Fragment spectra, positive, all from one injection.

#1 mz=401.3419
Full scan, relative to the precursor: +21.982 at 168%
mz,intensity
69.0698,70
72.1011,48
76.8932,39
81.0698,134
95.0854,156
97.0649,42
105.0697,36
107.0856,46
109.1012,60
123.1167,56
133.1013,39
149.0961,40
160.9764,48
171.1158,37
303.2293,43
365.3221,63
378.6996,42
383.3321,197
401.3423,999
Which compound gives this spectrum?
The ion is C27H45O2+. Likely class: Steroids and steroid derivatives. Confidence 1.00. It comes off at 233 s. Energy setting: 35.
Peaks:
- 69.0698: C5H9+
- 81.0698: C6H9+
- 95.0854: C7H11+
- 97.0649: C6H9O+
- 105.0697: C8H9+
- 107.0856: C8H11+
- 109.1012: C8H13+
- 123.1167: C9H15+
- 149.0961: C10H13O+
- 171.1158: C13H15+
- 383.3321: C27H43O+
- 401.3423: C27H45O2+ (precursor)

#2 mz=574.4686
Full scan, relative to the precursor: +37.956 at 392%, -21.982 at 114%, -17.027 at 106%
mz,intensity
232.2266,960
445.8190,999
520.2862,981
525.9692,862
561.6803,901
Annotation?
Unknown. It comes off at 236 s. Energy setting: 35.

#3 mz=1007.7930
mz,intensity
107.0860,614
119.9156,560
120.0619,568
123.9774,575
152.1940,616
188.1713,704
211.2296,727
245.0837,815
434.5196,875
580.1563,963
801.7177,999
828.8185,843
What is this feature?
Not annotated. It comes off at 246 s. Energy setting: 35.

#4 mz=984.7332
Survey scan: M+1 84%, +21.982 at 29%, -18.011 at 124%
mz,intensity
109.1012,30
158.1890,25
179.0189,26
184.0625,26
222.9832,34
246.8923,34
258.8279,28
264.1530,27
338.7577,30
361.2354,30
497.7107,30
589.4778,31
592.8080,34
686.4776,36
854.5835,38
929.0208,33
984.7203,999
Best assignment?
Not annotated. It comes off at 254 s. Energy setting: 35.

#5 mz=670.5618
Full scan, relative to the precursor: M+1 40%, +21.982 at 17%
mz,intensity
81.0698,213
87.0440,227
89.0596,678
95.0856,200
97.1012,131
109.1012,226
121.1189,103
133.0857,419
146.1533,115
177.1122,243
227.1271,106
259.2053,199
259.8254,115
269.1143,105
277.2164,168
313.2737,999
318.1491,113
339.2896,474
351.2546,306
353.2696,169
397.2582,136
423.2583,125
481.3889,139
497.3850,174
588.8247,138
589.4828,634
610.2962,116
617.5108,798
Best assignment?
The ion is C39H76NO7+. Confidence 0.98. It comes off at 254 s. Energy setting: 35.
Peaks:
- 81.0698: C6H9+
- 87.0440: C4H7O2+
- 95.0856: C7H11+
- 97.1012: C7H13+
- 109.1012: C8H13+
- 227.1271: C12H19O4+
- 259.2053: C18H27O+
- 277.2164: C18H29O2+
- 313.2737: C19H37O3+
- 339.2896: C21H39O3+
- 351.2546: C24H33NO+•
- 353.2696: C21H37O4+
- 481.3889: C29H53O5+
- 497.3850: C29H53O6+
- 589.4828: C37H65O5+
- 617.5108: C39H69O5+

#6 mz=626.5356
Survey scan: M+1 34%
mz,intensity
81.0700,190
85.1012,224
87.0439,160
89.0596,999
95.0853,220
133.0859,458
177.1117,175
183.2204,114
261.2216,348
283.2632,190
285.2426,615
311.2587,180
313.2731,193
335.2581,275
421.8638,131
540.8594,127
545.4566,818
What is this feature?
Likely formula C37H68O6 ([M+NH4]+, ion C37H72NO6+). Confidence 0.94. It comes off at 259 s. Energy setting: 35.
Peaks:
- 81.0700: C6H9+
- 85.1012: C6H13+
- 87.0439: C4H7O2+
- 95.0853: C7H11+
- 261.2216: C18H29O+
- 283.2632: C18H35O2+
- 285.2426: C17H33O3+
- 311.2587: C19H35O3+
- 313.2731: C19H37O3+
- 335.2581: C21H35O3+
- 545.4566: C35H61O4+

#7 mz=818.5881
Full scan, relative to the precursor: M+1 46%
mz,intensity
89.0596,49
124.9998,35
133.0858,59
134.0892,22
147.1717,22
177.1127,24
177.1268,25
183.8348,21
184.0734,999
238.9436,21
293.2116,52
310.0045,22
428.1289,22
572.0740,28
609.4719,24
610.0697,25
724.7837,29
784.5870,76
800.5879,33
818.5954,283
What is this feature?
Unassigned. It comes off at 262 s. Energy setting: 35.

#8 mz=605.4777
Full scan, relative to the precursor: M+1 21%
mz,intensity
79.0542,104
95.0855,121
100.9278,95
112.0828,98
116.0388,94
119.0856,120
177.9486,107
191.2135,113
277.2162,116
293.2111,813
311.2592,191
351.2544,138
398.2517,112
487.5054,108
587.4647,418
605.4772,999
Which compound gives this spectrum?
Ion formula probably C37H65O6+. Confidence 0.56. It comes off at 268 s. Energy setting: 35.
Peaks:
- 79.0542: C6H7+
- 95.0855: C7H11+
- 119.0856: C9H11+
- 277.2162: C18H29O2+
- 293.2111: C18H29O3+
- 311.2592: C19H35O3+
- 351.2544: C21H35O4+
- 587.4647: C37H63O5+
- 605.4772: C37H65O6+ (precursor)

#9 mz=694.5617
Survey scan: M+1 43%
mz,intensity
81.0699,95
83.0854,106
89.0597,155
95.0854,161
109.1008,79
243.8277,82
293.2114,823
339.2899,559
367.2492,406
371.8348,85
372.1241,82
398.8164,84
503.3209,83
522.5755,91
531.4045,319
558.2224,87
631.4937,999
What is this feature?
Formula C41H75NO7 ([M+H]+), rings plus double bonds: 5. No structure assigned. It comes off at 268 s. Energy setting: 35.
Peaks:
- 81.0699: C6H9+
- 83.0854: C6H11+
- 95.0854: C7H11+
- 109.1008: C8H13+
- 293.2114: C18H29O3+
- 339.2899: C21H39O3+
- 367.2492: C21H35O5+
- 631.4937: C39H67O6+

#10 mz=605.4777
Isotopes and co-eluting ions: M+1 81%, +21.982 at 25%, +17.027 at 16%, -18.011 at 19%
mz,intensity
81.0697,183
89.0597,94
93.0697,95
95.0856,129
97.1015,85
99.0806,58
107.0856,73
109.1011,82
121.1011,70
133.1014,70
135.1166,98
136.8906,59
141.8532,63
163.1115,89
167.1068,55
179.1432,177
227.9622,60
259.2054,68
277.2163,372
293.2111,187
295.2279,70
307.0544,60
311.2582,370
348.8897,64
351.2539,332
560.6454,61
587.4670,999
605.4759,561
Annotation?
The ion is C37H65O6+. Likely class: Glycerolipids. Confidence 0.97. It comes off at 273 s. Energy setting: 35.
Peaks:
- 81.0697: C6H9+
- 93.0697: C7H9+
- 95.0856: C7H11+
- 97.1015: C7H13+
- 99.0806: C6H11O+
- 107.0856: C8H11+
- 109.1011: C8H13+
- 135.1166: C10H15+
- 163.1115: C11H15O+
- 167.1068: C10H15O2+
- 179.1432: C12H19O+
- 259.2054: C18H27O+
- 277.2163: C18H29O2+
- 293.2111: C18H29O3+
- 295.2279: C18H31O3+
- 311.2582: C19H35O3+
- 351.2539: C21H35O4+
- 587.4670: C37H63O5+
- 605.4759: C37H65O6+ (precursor)

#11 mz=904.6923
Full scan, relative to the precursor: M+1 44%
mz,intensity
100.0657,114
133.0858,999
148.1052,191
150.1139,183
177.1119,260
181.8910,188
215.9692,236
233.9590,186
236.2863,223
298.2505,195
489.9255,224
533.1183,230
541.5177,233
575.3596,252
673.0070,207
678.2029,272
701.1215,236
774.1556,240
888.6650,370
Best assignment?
Unassigned. It comes off at 274 s. Energy setting: 35.

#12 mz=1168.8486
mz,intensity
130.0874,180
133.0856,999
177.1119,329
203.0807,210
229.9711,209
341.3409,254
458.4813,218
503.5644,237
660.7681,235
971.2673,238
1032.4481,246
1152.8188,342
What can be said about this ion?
No confident match or formula. It comes off at 275 s. Energy setting: 35.

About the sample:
Organism or sample type: Homo sapiens
Acquired on: Obitrap ID-X Tribrid
Study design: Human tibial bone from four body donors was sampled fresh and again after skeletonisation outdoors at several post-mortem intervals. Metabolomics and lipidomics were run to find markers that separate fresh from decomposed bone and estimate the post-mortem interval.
Time: 2-10 days (fresh, pre-placement)
Decomposition stage: Fresh
Material: tibial bone
Clinical group: deceased body donor
Method: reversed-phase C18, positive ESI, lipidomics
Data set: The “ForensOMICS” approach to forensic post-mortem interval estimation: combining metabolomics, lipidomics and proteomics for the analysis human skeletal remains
